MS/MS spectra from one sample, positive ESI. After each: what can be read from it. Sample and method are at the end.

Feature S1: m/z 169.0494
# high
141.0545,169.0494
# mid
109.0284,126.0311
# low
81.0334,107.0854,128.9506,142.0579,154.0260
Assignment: Composition C8H9O4+; not identified further. Estimated probability 1.00. RT = 5.3 min.
Annotated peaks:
  169.0494: C8H9O4+ precursor
  141.0545: C7H9O3+ (CO lost)
  126.0311: C6H6O3+•
  109.0284: C6H5O2+ (C2H4O2 lost)
  81.0334: C5H5O+ (C3H4O3 lost)

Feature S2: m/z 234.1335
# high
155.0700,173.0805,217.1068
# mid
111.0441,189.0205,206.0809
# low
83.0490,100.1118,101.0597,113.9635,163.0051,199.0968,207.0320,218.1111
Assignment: Composition C10H20NO5+; not identified further. Estimated probability 1.00. RT = 5.3 min.
Annotated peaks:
  217.1068: C10H17O5+ (NH3 lost)
  199.0968: C10H15O4+ (H2O + NH3 lost)
  173.0805: C8H13O4+ (C2H7NO lost)
  155.0700: C8H11O3+ (C2H9NO2 lost)
  111.0441: C6H7O2+ (C4H13NO3 lost)
  101.0597: C5H9O2+ (C5H11NO3 lost)
  83.0490: C5H7O+ (C5H13NO4 lost)

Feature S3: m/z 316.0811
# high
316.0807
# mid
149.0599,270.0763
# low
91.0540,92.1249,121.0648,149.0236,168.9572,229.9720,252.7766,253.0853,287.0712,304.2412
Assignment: Best ion formula, uncertain: C16H14NO6+. Estimated probability 0.83. RT = 5.3 min.
Annotated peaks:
  316.0807: C16H14NO6+ precursor
  270.0763: C15H12NO4+ (CH2O2 lost)
  149.0599: C9H9O2+ (C7H5NO4 lost)
  149.0236: C8H5O3+ (C8H9NO3 lost)
  121.0648: C8H9O+ (C8H5NO5 lost)
  91.0540: C7H7+

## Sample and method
Listed for the study as a whole: Aspergillaceae sp., Meruliaceae sp.
Mass spectrometer: Q Exactive Plus
Study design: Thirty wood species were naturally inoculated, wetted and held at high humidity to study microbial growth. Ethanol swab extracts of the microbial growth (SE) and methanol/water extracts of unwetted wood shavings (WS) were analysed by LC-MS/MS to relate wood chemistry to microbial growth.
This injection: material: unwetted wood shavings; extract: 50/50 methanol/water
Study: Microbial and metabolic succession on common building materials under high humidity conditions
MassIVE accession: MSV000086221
